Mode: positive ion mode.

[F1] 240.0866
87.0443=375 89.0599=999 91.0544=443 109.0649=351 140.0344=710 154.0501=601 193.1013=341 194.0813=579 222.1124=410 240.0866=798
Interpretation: Tentative composition C11H14NO5+. Confidence 0.70. Retention 0.8 min.

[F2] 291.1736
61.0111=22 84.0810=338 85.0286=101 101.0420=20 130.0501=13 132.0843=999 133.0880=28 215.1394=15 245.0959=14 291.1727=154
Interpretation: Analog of Met-Leu (CSCCC(N)C(=O)NC(CC(C)C)C(=O)O); mass difference +28.0313, +C2H4. Likely C13H26N2O3S, observed as [M+H]+. The link is tentative. Retention 2.0 min.

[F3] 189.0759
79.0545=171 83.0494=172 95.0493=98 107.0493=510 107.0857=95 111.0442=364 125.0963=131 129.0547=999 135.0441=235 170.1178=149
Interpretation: The ion is C8H13O5+. Confidence 0.99. Retention 0.8 min.

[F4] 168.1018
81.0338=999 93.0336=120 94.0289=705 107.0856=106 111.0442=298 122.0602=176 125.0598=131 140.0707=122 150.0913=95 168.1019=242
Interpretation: The ion is C9H14NO2+. Confidence 0.98. Retention 0.8 min.

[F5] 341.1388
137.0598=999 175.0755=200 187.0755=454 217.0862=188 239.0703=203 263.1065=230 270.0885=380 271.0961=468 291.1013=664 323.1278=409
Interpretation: The ion is C20H21O5+. Confidence 1.00. Retention 2.8 min.

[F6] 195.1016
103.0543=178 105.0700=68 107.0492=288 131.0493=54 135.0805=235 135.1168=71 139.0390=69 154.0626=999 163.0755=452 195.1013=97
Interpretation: [M+H]+ of 4-Allyl-2,6-dimethoxyphenol (C11H14O3); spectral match. C=CCc1cc(OC)c(O)c(OC)c1. Belongs to Benzenoids > Phenols. Retention 2.9 min.

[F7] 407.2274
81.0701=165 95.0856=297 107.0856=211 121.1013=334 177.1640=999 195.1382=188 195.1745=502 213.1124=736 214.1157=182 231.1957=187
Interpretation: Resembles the [M+H]+ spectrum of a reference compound (CC(O)CCC1C(COC2OC(CO)C(O)C(O)C2O)CC(O)CC1(C)C, m/z 393.2483); the precursor differs by +O -H2. Formula C19H34O9, [M+H]+. The link is tentative. Retention 2.2 min.

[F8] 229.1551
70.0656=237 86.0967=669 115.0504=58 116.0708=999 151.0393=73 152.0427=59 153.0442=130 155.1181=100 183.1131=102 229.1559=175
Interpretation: Level 3: C11H20N2O3 | [M+H]+ | H-Ile-Pro-OH or isomer | CCC(C)C(N)C(=O)N1CCCC1C(=O)O The isomer Leucylproline (CC(C)CC(N)C(=O)N1CCCC1C(=O)O) fits about as well. Compound class: Organic acids and derivatives > Carboxylic acids and derivatives. Retention 1.3 min.

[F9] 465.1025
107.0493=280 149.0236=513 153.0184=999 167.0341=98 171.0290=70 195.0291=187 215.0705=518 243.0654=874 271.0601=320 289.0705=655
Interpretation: The ion is C21H21O12+. Confidence 1.00. Retention 1.9 min.

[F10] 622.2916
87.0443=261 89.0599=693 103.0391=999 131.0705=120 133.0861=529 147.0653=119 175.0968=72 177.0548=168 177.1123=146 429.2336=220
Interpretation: Ion C24H48NO17+, likely [M+NH4]+ of C24H44O17; structure open. Confidence 0.96. Retention 2.1 min.
Candidates for C24H44O17 [M+NH4]+, with the chance of each: O=C(COCCOCCOCCOCCOCCOCCOCCOCCO)OC1OC(C(=O)O)C(O)C(O)C1O (in silico): 0.14; something else: 0.86

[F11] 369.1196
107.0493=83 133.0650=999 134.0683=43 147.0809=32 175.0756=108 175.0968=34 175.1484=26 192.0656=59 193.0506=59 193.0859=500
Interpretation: The ion is C17H21O9+. Confidence 1.00. Retention 1.9 min.
Candidates, with the chance of each: 5-(3'-hydroxyphenyl)-gamma-valerolactone-3'-O-glucuronide, O=C1CCC(Cc2cccc(OC3OC(C(=O)O)C(O)C(O)C3O)c2)O1 as [M+H]+: 0.14; 5-(4'-hydroxyphenyl)-gamma-valerolactone 4'-glucuronide, O=C1CCC(Cc2ccc(OC3OC(C(=O)O)C(O)C(O)C3O)cc2)O1 as [M+H]+: 0.08; O=C(CCC(O)Cc1cccc(O)c1)OC1OC(C(=O)O)C(O)C(O)C1O as [M+H-H2O]+: 0.04; something else: 0.74

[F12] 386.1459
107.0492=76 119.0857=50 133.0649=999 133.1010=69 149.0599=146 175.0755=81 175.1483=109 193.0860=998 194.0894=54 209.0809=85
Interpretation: Ion C17H24NO9+, likely [M+NH4]+ of C17H20O9; structure open. Confidence 0.94. Retention 1.8 min.

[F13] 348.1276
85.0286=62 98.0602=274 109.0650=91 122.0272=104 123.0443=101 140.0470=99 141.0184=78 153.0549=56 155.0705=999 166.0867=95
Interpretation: The ion is C14H22NO9+. Likely class: Organooxygen compounds. Confidence 1.00. Retention 1.4 min.

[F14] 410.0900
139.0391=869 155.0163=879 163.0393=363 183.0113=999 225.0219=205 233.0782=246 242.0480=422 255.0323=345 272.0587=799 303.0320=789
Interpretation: Ion C18H20NO8S+, likely [M+H]+ of C18H19NO8S; structure open. Confidence 0.96. Retention 1.2 min.

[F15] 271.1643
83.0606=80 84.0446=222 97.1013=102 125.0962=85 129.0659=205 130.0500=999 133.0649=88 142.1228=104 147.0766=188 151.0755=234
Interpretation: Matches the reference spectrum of FA 8:1 amide of glutamine: C13H22N2O4, ion [M+H]+. Retention 2.9 min.

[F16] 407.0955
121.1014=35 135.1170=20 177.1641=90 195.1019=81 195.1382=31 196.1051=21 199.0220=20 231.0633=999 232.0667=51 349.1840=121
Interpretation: Ion C17H20NaO10+, likely [M+Na]+ of C17H20O10; structure open. Confidence 0.97. Retention 1.9 min.

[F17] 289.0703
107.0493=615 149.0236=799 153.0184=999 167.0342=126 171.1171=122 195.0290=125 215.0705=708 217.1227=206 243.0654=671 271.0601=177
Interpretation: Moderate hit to Dihydrokaempferol, O=C1c2c(O)cc(O)cc2OC(c2ccc(O)cc2)C1O; C15H12O6 as [M+H]+. The formula is firmer than the structure. Retention 2.4 min.

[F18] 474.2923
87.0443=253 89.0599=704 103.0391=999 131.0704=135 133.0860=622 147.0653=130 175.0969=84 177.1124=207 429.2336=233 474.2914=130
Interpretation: Ion C20H44NO11+, likely [M+NH4]+ of C20H40O11; structure open. Confidence 0.96. Retention 2.1 min.
Candidates for C20H40O11 [M+NH4]+, with the chance of each: CCOC(=O)COCCOCCOCCOCCOCCOCCOCCOCCO (in silico): 0.19; something else: 0.81

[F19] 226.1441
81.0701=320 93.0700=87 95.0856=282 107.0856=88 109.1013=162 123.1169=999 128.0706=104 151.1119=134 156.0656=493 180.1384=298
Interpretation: Ion C12H20NO3+, likely [M+H]+ of C12H19NO3; structure open. Likely class: Carboxylic acids and derivatives. Confidence 0.92. Retention 2.2 min.

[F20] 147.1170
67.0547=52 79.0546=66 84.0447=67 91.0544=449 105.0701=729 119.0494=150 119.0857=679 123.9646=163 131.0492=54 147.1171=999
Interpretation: The ion is C11H15+. Confidence 1.00. Retention 2.8 min.

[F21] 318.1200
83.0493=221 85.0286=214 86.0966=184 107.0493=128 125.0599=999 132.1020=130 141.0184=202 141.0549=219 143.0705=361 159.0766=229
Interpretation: Ion C13H20NO8+, likely [M+NH4]+ of C13H16O8; structure open. Likely class: Organooxygen compounds. Confidence 0.95. Retention 1.1 min.

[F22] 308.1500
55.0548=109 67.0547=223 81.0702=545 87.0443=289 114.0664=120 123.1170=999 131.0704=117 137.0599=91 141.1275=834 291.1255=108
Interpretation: C16H22NO5+ fits the precursor and fragments; [M+NH4]+ of C16H18O5. Structure not assigned. Retention 2.8 min.

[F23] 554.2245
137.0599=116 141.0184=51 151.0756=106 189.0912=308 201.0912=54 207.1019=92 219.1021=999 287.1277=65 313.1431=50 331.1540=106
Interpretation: Ion C26H36NO12+, likely [M+NH4]+ of C26H32O12; structure open. Confidence 0.96. Retention 2.5 min.

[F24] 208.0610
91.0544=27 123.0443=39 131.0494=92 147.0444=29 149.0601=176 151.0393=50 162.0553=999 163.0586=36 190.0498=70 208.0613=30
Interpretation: Ion C10H10NO4+, likely [M+H]+ of C10H9NO4; structure open. Confidence 0.93. Retention 0.8 min.

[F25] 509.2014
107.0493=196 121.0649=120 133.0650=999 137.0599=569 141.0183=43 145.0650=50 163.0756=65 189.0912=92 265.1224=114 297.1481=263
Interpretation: Ion C25H33O11+, likely [M+H]+ of C25H32O11; structure open. Confidence 0.96. Retention 2.5 min.

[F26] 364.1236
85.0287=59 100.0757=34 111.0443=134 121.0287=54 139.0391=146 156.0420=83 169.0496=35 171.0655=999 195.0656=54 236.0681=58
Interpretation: Ion C14H22NO10+, likely [M+NH4]+ of C14H18O10; structure open. Confidence 0.97. Retention 0.7 min.

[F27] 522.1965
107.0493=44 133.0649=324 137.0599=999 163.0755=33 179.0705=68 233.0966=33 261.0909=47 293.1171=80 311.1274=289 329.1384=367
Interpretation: Ion C25H32NO11+, likely [M+NH4]+ of C25H28O11; structure open. Confidence 0.99. Retention 2.9 min.

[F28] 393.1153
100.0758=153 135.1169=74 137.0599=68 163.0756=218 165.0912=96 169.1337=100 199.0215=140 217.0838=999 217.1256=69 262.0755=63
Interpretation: Ion C17H22NaO9+, likely [M+Na]+ of C17H22O9; structure open. Confidence 0.97. Retention 2.6 min.

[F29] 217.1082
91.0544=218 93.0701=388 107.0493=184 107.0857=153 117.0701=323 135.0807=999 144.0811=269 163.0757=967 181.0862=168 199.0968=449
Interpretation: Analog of Hydroxysebacic acid (O=C(O)CCCCCCC(O)CC(=O)O); mass difference -2.0157, -H2. Formula C10H16O5, [M+H]+. The scaffold is a hypothesis. Retention 1.9 min.

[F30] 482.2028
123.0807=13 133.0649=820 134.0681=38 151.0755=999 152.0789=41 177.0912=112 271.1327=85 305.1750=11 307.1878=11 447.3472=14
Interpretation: Ion C23H32NO10+, likely [M+NH4]+ of C23H28O10; structure open. Confidence 0.95. Retention 2.9 min.

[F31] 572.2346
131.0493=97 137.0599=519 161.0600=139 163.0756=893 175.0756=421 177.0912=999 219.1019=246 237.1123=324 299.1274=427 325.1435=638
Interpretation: Ion C26H38NO13+, likely [M+NH4]+ of C26H34O13; structure open. Confidence 0.99. Retention 2.0 min.

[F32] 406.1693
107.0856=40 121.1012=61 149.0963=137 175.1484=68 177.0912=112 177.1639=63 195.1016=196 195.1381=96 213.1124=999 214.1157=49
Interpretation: Ion C17H28NO10+, likely [M+NH4]+ of C17H24O10; structure open. Confidence 0.98. Retention 2.2 min.

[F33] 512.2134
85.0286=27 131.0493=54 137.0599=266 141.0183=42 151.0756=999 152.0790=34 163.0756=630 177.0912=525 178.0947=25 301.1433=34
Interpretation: Ion C24H34NO11+, likely [M+NH4]+ of C24H30O11; structure open. Confidence 0.98. Retention 2.8 min.

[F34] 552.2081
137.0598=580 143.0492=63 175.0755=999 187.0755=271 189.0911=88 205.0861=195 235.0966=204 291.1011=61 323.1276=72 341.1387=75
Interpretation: Ion C26H34NO12+, likely [M+NH4]+ of C26H30O12; structure open. Likely class: Lignan glycosides. Confidence 1.00. Retention 2.8 min.
Candidates for C26H30O12 [M+NH4]+, with the chance of each: COc1cc(C2OCC3C(c4ccc(OC5OC(C(=O)O)C(O)C(O)C5O)c(OC)c4)OCC23)ccc1O (in silico): 0.12; something else: 0.88

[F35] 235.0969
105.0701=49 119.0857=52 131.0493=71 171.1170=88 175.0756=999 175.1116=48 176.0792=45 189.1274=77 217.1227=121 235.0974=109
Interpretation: The ion is C13H15O4+. Confidence 0.99. Retention 2.4 min.

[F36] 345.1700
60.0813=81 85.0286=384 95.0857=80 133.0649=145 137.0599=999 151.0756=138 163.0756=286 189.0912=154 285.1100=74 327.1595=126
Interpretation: The ion is C20H25O5+. Confidence 1.00. Retention 2.6 min.

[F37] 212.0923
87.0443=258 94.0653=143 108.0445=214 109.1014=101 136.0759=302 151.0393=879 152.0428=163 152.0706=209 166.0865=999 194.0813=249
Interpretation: Ion C10H14NO4+, likely [M+H]+ of C10H13NO4; structure open. Confidence 0.77. Retention 1.9 min.

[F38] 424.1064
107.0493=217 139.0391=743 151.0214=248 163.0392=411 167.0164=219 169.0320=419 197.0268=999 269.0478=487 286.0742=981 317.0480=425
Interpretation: Ion C19H22NO8S+, likely [M+H]+ of C19H21NO8S; structure open. Confidence 0.93. Retention 1.8 min.

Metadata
Organism or sample type: Homo sapiens
MS platform: Q Exactive
Study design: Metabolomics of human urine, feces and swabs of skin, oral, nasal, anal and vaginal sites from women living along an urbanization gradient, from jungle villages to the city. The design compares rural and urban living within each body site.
Material: urine
Clinical group: healthy
Extract: methanol
Method: C18 positive ESI, Q Exactive
Data set: Amerindians UrbanizationGradient
MassIVE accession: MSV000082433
